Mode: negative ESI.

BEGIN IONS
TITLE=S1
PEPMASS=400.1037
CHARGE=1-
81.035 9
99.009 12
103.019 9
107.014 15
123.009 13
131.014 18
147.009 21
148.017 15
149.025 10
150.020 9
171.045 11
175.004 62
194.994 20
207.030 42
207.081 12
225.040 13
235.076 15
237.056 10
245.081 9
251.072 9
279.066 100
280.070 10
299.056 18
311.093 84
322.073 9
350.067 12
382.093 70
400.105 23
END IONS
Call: The ion is C20H18NO8-. CE 27.5.
Peak formulas, by exact mass: 81.035 = C5H5O-; 99.009 = C4H3O3-; 149.025 = C8H5O3-; 150.020 = C7H4NO3-; 171.045 = C11H7O2-; 207.030 = C10H7O5-; 207.081 = C15H11O-; 225.040 = C10H9O6-; 235.076 = C16H11O2-; 237.056 = C15H9O3-; 251.072 = C16H11O3-; 279.066 = C17H11O4-; 299.056 = C16H11O6-; 311.093 = C18H15O5- (C2H3NO3 lost); 322.073 = C18H12NO5- (C2H6O3 lost); 350.067 = C19H12NO6- (CH6O2 lost); 382.093 = C20H16NO7- (H2O lost); 400.105 = C20H18NO8- precursor

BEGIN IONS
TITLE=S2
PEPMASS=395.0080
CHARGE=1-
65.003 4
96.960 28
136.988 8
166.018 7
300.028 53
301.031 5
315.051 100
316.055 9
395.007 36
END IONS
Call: Likely formula C16H12O10S ([M-H]-, ion C16H11O10S-). Class: Flavonoids. CE 27.5.
Peak formulas, by exact mass: 65.003 = C4HO-; 96.960 = HO4S-; 300.028 = C15H8O7-•; 315.051 = C16H11O7- (SO3 lost); 395.007 = C16H11O10S- precursor
Candidates for C16H12O10S [M-H]-, with the chance of each: Persicarin, COc1cc(-c2oc3cc(O)cc(O)c3c(=O)c2OS(=O)(=O)O)ccc1O, p=0.18; COc1cc(-c2oc3cc(O)cc(OS(=O)(=O)O)c3c(=O)c2O)ccc1O, p=0.07; Tamarixetin 3-O-sulfate, COc1ccc(-c2oc3cc(O)cc(O)c3c(=O)c2OS(=O)(=O)O)cc1O, p=0.03; something else, p=0.72

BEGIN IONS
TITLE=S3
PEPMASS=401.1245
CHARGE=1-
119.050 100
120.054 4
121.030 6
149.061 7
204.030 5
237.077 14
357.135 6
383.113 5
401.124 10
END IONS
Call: The ion is C21H21O8-. CE 27.5.
Peak formulas, by exact mass: 119.050 = C8H7O-; 121.030 = C7H5O2-; 149.061 = C9H9O2-; 237.077 = C12H13O5-; 357.135 = C20H21O6- (CO2 lost); 383.113 = C21H19O7- (H2O lost); 401.124 = C21H21O8- precursor

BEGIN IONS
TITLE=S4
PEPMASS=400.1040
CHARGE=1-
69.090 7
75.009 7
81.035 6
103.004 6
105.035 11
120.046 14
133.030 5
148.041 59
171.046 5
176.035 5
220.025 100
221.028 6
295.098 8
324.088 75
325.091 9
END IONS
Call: Ion formula probably C20H18NO8-. CE 27.5.
Peak formulas, by exact mass: 75.009 = C2H3O3-; 81.035 = C5H5O-; 103.004 = C3H3O4-; 105.035 = C7H5O-; 120.046 = C7H6NO-; 133.030 = C8H5O2-; 148.041 = C8H6NO2-; 171.046 = C11H7O2-; 176.035 = C9H6NO3-; 220.025 = C10H6NO5-; 295.098 = C18H15O4-; 324.088 = C18H14NO5- (C2H4O3 lost)

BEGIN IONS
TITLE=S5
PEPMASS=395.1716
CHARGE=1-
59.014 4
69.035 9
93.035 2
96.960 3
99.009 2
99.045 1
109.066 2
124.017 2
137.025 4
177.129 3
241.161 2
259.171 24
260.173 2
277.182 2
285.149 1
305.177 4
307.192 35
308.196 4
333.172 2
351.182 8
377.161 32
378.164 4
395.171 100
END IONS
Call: Likely formula C20H28O8 ([M-H]-, ion C20H27O8-). CE 27.5.
Peak formulas, by exact mass: 59.014 = C2H3O2-; 69.035 = C4H5O-; 93.035 = C6H5O-; 99.009 = C4H3O3-; 99.045 = C5H7O2-; 109.066 = C7H9O-; 137.025 = C7H5O3-; 177.129 = C12H17O-; 241.161 = C17H21O-; 259.171 = C17H23O2-; 277.182 = C17H25O3-; 285.149 = C18H21O3-; 305.177 = C18H25O4- (C2H2O4 lost); 307.192 = C18H27O4- (C2O4 lost); 333.172 = C19H25O5- (CH2O3 lost); 351.182 = C19H27O6- (CO2 lost); 377.161 = C20H25O7- (H2O lost); 395.171 = C20H27O8- precursor

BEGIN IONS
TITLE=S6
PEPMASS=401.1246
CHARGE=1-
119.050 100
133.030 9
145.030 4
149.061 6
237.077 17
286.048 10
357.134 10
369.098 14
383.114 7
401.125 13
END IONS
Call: The ion is C21H21O8-. CE 27.5.
Peak formulas, by exact mass: 119.050 = C8H7O-; 133.030 = C8H5O2-; 145.030 = C9H5O2-; 149.061 = C9H9O2-; 237.077 = C12H13O5-; 357.134 = C20H21O6- (CO2 lost); 369.098 = C20H17O7- (CH4O lost); 383.114 = C21H19O7- (H2O lost); 401.125 = C21H21O8- precursor

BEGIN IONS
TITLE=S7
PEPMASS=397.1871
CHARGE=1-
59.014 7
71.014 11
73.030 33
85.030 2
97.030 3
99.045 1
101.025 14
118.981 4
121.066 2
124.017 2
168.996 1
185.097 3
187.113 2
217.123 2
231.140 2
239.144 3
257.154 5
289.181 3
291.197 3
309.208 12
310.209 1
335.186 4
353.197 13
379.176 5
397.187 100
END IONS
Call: Likely formula C20H30O8 ([M-H]-, ion C20H29O8-). CE 27.5.
Peak formulas, by exact mass: 59.014 = C2H3O2-; 71.014 = C3H3O2-; 73.030 = C3H5O2-; 85.030 = C4H5O2-; 97.030 = C5H5O2-; 99.045 = C5H7O2-; 101.025 = C4H5O3-; 121.066 = C8H9O-; 185.097 = C13H13O-; 187.113 = C13H15O-; 217.123 = C14H17O2-; 231.140 = C15H19O2-; 239.144 = C17H19O-; 289.181 = C18H25O3-; 291.197 = C18H27O3-; 309.208 = C18H29O4- (C2O4 lost); 335.186 = C19H27O5- (CH2O3 lost); 353.197 = C19H29O6- (CO2 lost); 379.176 = C20H27O7- (H2O lost); 397.187 = C20H29O8- precursor

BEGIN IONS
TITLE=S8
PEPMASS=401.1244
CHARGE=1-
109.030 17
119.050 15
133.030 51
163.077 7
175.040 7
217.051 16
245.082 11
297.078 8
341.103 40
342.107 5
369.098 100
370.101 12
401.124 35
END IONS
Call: The ion is C21H21O8-. CE 27.5.
Peak formulas, by exact mass: 109.030 = C6H5O2-; 119.050 = C8H7O-; 133.030 = C8H5O2-; 163.077 = C10H11O2-; 175.040 = C10H7O3-; 217.051 = C12H9O4-; 245.082 = C14H13O4-; 297.078 = C17H13O5-; 341.103 = C19H17O6- (C2H4O2 lost); 369.098 = C20H17O7- (CH4O lost); 401.124 = C21H21O8- precursor

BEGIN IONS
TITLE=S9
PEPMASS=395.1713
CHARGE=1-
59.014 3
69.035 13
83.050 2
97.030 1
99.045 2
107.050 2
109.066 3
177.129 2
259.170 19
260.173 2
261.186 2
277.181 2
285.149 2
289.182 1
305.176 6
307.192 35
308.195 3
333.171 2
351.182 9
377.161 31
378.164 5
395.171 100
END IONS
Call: Likely formula C20H28O8 ([M-H]-, ion C20H27O8-). CE 27.5.
Peak formulas, by exact mass: 59.014 = C2H3O2-; 69.035 = C4H5O-; 83.050 = C5H7O-; 97.030 = C5H5O2-; 99.045 = C5H7O2-; 107.050 = C7H7O-; 109.066 = C7H9O-; 177.129 = C12H17O-; 259.170 = C17H23O2-; 261.186 = C17H25O2-; 277.181 = C17H25O3-; 285.149 = C18H21O3-; 289.182 = C18H25O3-; 305.176 = C18H25O4- (C2H2O4 lost); 307.192 = C18H27O4- (C2O4 lost); 333.171 = C19H25O5- (CH2O3 lost); 351.182 = C19H27O6- (CO2 lost); 377.161 = C20H25O7- (H2O lost); 395.171 = C20H27O8- precursor

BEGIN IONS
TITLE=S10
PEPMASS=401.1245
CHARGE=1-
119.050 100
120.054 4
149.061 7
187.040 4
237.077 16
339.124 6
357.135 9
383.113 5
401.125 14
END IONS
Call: The ion is C21H21O8-. CE 27.5.
Peak formulas, by exact mass: 119.050 = C8H7O-; 149.061 = C9H9O2-; 187.040 = C11H7O3-; 237.077 = C12H13O5-; 339.124 = C20H19O5- (CH2O3 lost); 357.135 = C20H21O6- (CO2 lost); 383.113 = C21H19O7- (H2O lost); 401.125 = C21H21O8- precursor

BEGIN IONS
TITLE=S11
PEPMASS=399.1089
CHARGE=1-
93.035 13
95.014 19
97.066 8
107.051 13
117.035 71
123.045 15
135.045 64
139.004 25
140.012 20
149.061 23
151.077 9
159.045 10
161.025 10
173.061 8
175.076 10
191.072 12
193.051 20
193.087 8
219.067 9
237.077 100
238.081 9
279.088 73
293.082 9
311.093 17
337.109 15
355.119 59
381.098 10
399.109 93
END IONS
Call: The ion is C21H19O8-. CE 27.5.
Peak formulas, by exact mass: 93.035 = C6H5O-; 95.014 = C5H3O2-; 97.066 = C6H9O-; 107.051 = C7H7O-; 117.035 = C8H5O-; 123.045 = C7H7O2-; 135.045 = C8H7O2-; 140.012 = C6H4O4-•; 149.061 = C9H9O2-; 151.077 = C9H11O2-; 159.045 = C10H7O2-; 161.025 = C9H5O3-; 173.061 = C11H9O2-; 175.076 = C11H11O2-; 191.072 = C11H11O3-; 193.051 = C10H9O4-; 193.087 = C11H13O3-; 219.067 = C12H11O4-; 237.077 = C12H13O5-; 279.088 = C14H15O6-; 293.082 = C18H13O4-; 311.093 = C18H15O5- (C3H4O3 lost); 337.109 = C20H17O5- (CH2O3 lost); 355.119 = C20H19O6- (CO2 lost); 381.098 = C21H17O7- (H2O lost); 399.109 = C21H19O8- precursor

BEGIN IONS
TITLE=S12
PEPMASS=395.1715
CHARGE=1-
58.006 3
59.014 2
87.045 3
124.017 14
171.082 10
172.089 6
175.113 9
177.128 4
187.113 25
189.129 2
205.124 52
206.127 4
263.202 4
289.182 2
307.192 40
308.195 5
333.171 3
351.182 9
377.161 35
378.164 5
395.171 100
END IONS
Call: Likely formula C20H28O8 ([M-H]-, ion C20H27O8-). CE 27.5.
Peak formulas, by exact mass: 59.014 = C2H3O2-; 87.045 = C4H7O2-; 124.017 = C6H4O3-•; 171.082 = C12H11O-; 172.089 = C12H12O-•; 175.113 = C12H15O-; 177.128 = C12H17O-; 187.113 = C13H15O-; 189.129 = C13H17O-; 205.124 = C13H17O2-; 263.202 = C17H27O2-; 289.182 = C18H25O3-; 307.192 = C18H27O4- (C2O4 lost); 333.171 = C19H25O5- (CH2O3 lost); 351.182 = C19H27O6- (CO2 lost); 377.161 = C20H25O7- (H2O lost); 395.171 = C20H27O8- precursor

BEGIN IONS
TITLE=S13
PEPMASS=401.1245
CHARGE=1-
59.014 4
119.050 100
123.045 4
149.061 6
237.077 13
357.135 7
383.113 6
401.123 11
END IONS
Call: The ion is C21H21O8-. CE 27.5.
Peak formulas, by exact mass: 59.014 = C2H3O2-; 119.050 = C8H7O-; 123.045 = C7H7O2-; 149.061 = C9H9O2-; 237.077 = C12H13O5-; 357.135 = C20H21O6- (CO2 lost); 383.113 = C21H19O7- (H2O lost); 401.123 = C21H21O8- precursor

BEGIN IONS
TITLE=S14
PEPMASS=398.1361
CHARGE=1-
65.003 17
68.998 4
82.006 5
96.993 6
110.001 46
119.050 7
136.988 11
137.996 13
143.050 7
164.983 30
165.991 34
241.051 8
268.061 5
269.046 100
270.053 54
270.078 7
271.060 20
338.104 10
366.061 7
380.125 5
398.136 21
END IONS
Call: Likely formula C20H21N3O6 ([M-H]-, ion C20H20N3O6-). CE 27.5.
Peak formulas, by exact mass: 65.003 = C4HO-; 68.998 = C3HO2-; 96.993 = C4HO3-; 119.050 = C8H7O-; 143.050 = C10H7O-; 241.051 = C14H9O4-; 268.061 = C15H10NO4-; 269.046 = C15H9O5-; 270.053 = C13H8N3O4-; 270.078 = C15H12NO4-; 271.060 = C13H9N3O4-•; 338.104 = C19H16NO5- (CH4N2O lost); 380.125 = C20H18N3O5- (H2O lost); 398.136 = C20H20N3O6- precursor

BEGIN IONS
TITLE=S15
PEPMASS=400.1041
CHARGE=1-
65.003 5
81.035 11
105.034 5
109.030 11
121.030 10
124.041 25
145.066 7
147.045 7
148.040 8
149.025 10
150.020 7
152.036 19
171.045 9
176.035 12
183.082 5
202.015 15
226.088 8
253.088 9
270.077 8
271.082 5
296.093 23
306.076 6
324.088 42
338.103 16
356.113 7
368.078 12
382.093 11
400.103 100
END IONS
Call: The ion is C20H18NO8-. CE 27.5.
Peak formulas, by exact mass: 65.003 = C4HO-; 81.035 = C5H5O-; 105.034 = C7H5O-; 109.030 = C6H5O2-; 121.030 = C7H5O2-; 124.041 = C6H6NO2-; 145.066 = C10H9O-; 147.045 = C9H7O2-; 148.040 = C8H6NO2-; 149.025 = C8H5O3-; 150.020 = C7H4NO3-; 152.036 = C7H6NO3-; 171.045 = C11H7O2-; 176.035 = C9H6NO3-; 183.082 = C13H11O-; 226.088 = C14H12NO2-; 270.077 = C15H12NO4-; 296.093 = C17H14NO4-; 324.088 = C18H14NO5- (C2H4O3 lost); 338.103 = C19H16NO5- (CH2O3 lost); 356.113 = C19H18NO6- (CO2 lost); 368.078 = C19H14NO7- (CH4O lost); 382.093 = C20H16NO7- (H2O lost); 400.103 = C20H18NO8- precursor

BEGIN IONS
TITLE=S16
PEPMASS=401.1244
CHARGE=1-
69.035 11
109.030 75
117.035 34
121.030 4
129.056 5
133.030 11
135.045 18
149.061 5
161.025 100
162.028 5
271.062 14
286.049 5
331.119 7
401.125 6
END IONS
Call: The ion is C21H21O8-. CE 27.5.
Peak formulas, by exact mass: 69.035 = C4H5O-; 109.030 = C6H5O2-; 117.035 = C8H5O-; 121.030 = C7H5O2-; 129.056 = C6H9O3-; 133.030 = C8H5O2-; 135.045 = C8H7O2-; 149.061 = C9H9O2-; 161.025 = C9H5O3-; 271.062 = C15H11O5-; 331.119 = C18H19O6- (C3H2O2 lost); 401.125 = C21H21O8- precursor

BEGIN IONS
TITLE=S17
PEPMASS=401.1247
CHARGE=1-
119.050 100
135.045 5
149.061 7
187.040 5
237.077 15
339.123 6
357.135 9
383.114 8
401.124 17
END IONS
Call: The ion is C21H21O8-. CE 27.5.
Peak formulas, by exact mass: 119.050 = C8H7O-; 135.045 = C8H7O2-; 149.061 = C9H9O2-; 187.040 = C11H7O3-; 237.077 = C12H13O5-; 339.123 = C20H19O5- (CH2O3 lost); 357.135 = C20H21O6- (CO2 lost); 383.114 = C21H19O7- (H2O lost); 401.124 = C21H21O8- precursor

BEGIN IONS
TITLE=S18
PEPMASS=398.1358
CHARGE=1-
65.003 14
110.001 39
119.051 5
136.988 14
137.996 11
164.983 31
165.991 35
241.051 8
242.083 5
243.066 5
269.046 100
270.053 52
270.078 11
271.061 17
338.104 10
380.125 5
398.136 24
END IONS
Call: Likely formula C20H21N3O6 ([M-H]-, ion C20H20N3O6-). CE 27.5.
Peak formulas, by exact mass: 65.003 = C4HO-; 119.051 = C8H7O-; 241.051 = C14H9O4-; 242.083 = C14H12NO3-; 243.066 = C14H11O4-; 269.046 = C15H9O5-; 270.053 = C13H8N3O4-; 270.078 = C15H12NO4-; 271.061 = C13H9N3O4-•; 338.104 = C19H16NO5- (CH4N2O lost); 380.125 = C20H18N3O5- (H2O lost); 398.136 = C20H20N3O6- precursor

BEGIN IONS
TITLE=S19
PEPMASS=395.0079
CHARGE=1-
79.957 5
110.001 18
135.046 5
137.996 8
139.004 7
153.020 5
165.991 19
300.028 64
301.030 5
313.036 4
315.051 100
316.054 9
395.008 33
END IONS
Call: Likely formula C16H12O10S ([M-H]-, ion C16H11O10S-). Class: Flavonoids. CE 27.5.
Peak formulas, by exact mass: 135.046 = C8H7O2-; 153.020 = C7H5O4-; 300.028 = C15H8O7-•; 313.036 = C16H9O7- (H2O3S lost); 315.051 = C16H11O7- (SO3 lost); 395.008 = C16H11O10S- precursor

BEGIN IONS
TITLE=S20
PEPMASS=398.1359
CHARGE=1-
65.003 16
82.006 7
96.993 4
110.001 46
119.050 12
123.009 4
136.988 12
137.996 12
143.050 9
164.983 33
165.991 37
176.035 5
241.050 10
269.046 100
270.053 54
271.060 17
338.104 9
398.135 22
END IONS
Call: Likely formula C20H21N3O6 ([M-H]-, ion C20H20N3O6-). CE 27.5.
Peak formulas, by exact mass: 65.003 = C4HO-; 96.993 = C4HO3-; 119.050 = C8H7O-; 143.050 = C10H7O-; 176.035 = C9H6NO3-; 269.046 = C15H9O5-; 270.053 = C13H8N3O4-; 271.060 = C13H9N3O4-•; 338.104 = C19H16NO5- (CH4N2O lost); 398.135 = C20H20N3O6- precursor

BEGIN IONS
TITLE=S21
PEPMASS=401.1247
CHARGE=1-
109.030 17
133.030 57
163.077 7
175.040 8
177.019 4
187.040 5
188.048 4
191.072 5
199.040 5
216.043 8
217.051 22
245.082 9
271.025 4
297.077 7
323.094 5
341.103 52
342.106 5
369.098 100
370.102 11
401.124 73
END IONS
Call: The ion is C21H21O8-. CE 27.5.
Peak formulas, by exact mass: 109.030 = C6H5O2-; 133.030 = C8H5O2-; 163.077 = C10H11O2-; 175.040 = C10H7O3-; 177.019 = C9H5O4-; 187.040 = C11H7O3-; 191.072 = C11H11O3-; 199.040 = C12H7O3-; 217.051 = C12H9O4-; 245.082 = C14H13O4-; 297.077 = C17H13O5-; 323.094 = C19H15O5- (C2H6O3 lost); 341.103 = C19H17O6- (C2H4O2 lost); 369.098 = C20H17O7- (CH4O lost); 401.124 = C21H21O8- precursor

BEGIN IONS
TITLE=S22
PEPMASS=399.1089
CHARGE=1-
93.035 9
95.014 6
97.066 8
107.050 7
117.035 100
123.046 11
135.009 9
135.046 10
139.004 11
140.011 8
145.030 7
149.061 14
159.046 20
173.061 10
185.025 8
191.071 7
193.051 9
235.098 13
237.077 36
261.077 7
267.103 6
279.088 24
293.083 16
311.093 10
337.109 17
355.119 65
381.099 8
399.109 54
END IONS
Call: The ion is C21H19O8-. CE 27.5.
Peak formulas, by exact mass: 93.035 = C6H5O-; 95.014 = C5H3O2-; 97.066 = C6H9O-; 107.050 = C7H7O-; 117.035 = C8H5O-; 123.046 = C7H7O2-; 135.046 = C8H7O2-; 145.030 = C9H5O2-; 149.061 = C9H9O2-; 159.046 = C10H7O2-; 173.061 = C11H9O2-; 191.071 = C11H11O3-; 193.051 = C10H9O4-; 235.098 = C13H15O4-; 237.077 = C12H13O5-; 261.077 = C14H13O5-; 267.103 = C17H15O3-; 279.088 = C14H15O6-; 293.083 = C18H13O4-; 311.093 = C18H15O5- (C3H4O3 lost); 337.109 = C20H17O5- (CH2O3 lost); 355.119 = C20H19O6- (CO2 lost); 381.099 = C21H17O7- (H2O lost); 399.109 = C21H19O8- precursor

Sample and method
Species named by the depositors: Scutellaria barbata
MS platform: Q Exactive
Title: Reference metabolome of Scutellaria barbata, several tissues, redundant spectra removed
